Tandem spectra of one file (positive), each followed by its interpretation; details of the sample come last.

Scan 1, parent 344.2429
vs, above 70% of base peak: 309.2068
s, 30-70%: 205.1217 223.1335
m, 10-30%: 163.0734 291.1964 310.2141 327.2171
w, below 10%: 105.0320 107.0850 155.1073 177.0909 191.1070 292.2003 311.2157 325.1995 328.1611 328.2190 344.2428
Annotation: Ion formula C18H34NO5+; adduct and structure open. Estimated probability 0.91. It comes off at 251 s.
Fragment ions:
  107.0850 C8H11+
  155.1073 C9H15O2+ (C9H19NO3 lost)
  177.0909 C11H13O2+ (C7H21NO3 lost)
  291.1964 C18H27O3+ (2 H2O + NH3 lost)
  309.2068 C18H29O4+ (H2O + NH3 lost)
  310.2141 C18H30O4+•
  327.2171 C18H31O5+ (NH3 lost)
  344.2428 C18H34NO5+ (precursor)

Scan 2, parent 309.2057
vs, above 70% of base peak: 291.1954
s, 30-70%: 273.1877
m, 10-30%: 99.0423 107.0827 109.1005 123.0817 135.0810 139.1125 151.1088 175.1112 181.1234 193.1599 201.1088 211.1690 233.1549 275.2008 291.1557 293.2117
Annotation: Ion formula C18H29O4+; adduct and structure open. Estimated probability 0.99. It comes off at 224 s.
Fragment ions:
  109.1005 C8H13+
  135.0810 C9H11O+ (C9H18O3 lost)
  139.1125 C9H15O+ (C9H14O3 lost)
  175.1112 C12H15O+ (C6H14O3 lost)
  181.1234 C11H17O2+ (C7H12O2 lost)
  193.1599 C13H21O+ (C5H8O3 lost)
  211.1690 C13H23O2+ (C5H6O2 lost)
  233.1549 C15H21O2+ (C3H8O2 lost)
  291.1954 C18H27O3+ (H2O lost)

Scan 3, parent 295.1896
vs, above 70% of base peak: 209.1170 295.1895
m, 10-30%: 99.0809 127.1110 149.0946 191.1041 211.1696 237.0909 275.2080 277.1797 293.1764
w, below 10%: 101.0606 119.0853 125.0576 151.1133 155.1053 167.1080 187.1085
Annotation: Ion formula C17H27O4+; adduct and structure open. Estimated probability 0.96. It comes off at 236 s.
Fragment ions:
  99.0809 C6H11O+ (C11H16O3 lost)
  101.0606 C5H9O2+ (C12H18O2 lost)
  119.0853 C9H11+ (C8H16O4 lost)
  127.1110 C8H15O+ (C9H12O3 lost)
  155.1053 C9H15O2+ (C8H12O2 lost)
  209.1170 C12H17O3+ (C5H10O lost)
  211.1696 C13H23O2+ (C4H4O2 lost)
  277.1797 C17H25O3+ (H2O lost)
  295.1895 C17H27O4+ (precursor)

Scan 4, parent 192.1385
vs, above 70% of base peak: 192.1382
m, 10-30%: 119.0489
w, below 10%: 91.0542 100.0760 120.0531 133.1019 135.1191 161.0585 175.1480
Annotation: Ion formula C12H18NO+; adduct and structure open. Likely class: Benzene and substituted derivatives. Estimated probability 1.00. It comes off at 259 s.
Fragment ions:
  91.0542 C7H7+ (C5H11NO lost)
  100.0760 C5H10NO+ (C7H8 lost)
  119.0489 C8H7O+ (C4H11N lost)
  192.1382 C12H18NO+ (precursor)

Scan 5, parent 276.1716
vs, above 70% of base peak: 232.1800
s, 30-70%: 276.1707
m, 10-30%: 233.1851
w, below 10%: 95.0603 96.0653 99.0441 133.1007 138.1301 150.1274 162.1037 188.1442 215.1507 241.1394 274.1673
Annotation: Ion formula C15H22N3O2+; adduct and structure open. Estimated probability 0.95. It comes off at 203 s.
Fragment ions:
  95.0603 C5H7N2+ (C10H15NO2 lost)
  99.0441 C5H7O2+ (C10H15N3 lost)
  150.1274 C10H16N+ (C5H6N2O2 lost)
  232.1800 C14H22N3+ (CO2 lost)
  276.1707 C15H22N3O2+ (precursor)
Structure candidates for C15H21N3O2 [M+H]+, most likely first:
  CCCCCc1cccn1C(Cc1cnc[nH]1)C(=O)O (in silico) 0.12
  other 0.88

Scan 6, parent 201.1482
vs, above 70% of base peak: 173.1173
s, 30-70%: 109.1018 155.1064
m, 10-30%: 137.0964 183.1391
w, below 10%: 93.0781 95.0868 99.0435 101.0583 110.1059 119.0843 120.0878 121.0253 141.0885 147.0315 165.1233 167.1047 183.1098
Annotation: Ion C11H21O3+, likely [M+H]+ of C11H20O3; structure open. Estimated probability 0.93. It comes off at 295 s.
Fragment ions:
  99.0435 C5H7O2+ (C6H14O lost)
  109.1018 C8H13+ (C3H8O3 lost)
  119.0843 C9H11+ (C2H10O3 lost)
  137.0964 C9H13O+ (C2H8O2 lost)
  155.1064 C9H15O2+ (C2H6O lost)
  173.1173 C9H17O3+ (C2H4 lost)
  183.1391 C11H19O2+ (H2O lost)

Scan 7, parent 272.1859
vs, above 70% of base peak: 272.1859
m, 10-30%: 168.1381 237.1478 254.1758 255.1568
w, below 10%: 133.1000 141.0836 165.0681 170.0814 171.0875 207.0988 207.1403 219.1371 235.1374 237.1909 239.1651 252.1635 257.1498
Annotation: Ion C14H26NO4+, likely [M+H]+ of C14H25NO4; structure open. Estimated probability 0.83. It comes off at 217 s.
Fragment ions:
  133.1000 C10H13+ (C4H13NO4 lost)
  168.1381 C10H18NO+ (C4H8O3 lost)
  170.0814 C8H12NO3+ (C6H14O lost)
  219.1371 C14H19O2+ (2 H2O + NH3 lost)
  237.1478 C14H21O3+ (H2O + NH3 lost)
  254.1758 C14H24NO3+ (H2O lost)
  255.1568 C14H23O4+ (NH3 lost)
  272.1859 C14H26NO4+ (precursor)

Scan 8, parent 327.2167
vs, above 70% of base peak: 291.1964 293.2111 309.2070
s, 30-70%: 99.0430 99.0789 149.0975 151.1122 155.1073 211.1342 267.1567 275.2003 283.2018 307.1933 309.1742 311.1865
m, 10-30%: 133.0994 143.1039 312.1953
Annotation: Tentative composition C18H31O5+. Estimated probability 0.87. It comes off at 259 s.
Fragment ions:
  99.0430 C5H7O2+
  151.1122 C10H15O+ (C8H16O4 lost)
  155.1073 C9H15O2+ (C9H16O3 lost)
  211.1342 C12H19O3+ (C6H12O2 lost)
  267.1567 C15H23O4+ (C3H8O lost)
  291.1964 C18H27O3+ (2 H2O lost)
  309.2070 C18H29O4+ (H2O lost)
  311.1865 C17H27O5+ (CH4 lost)

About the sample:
Organism listed for the study: Homo sapiens
Instrument: maXis
Preparation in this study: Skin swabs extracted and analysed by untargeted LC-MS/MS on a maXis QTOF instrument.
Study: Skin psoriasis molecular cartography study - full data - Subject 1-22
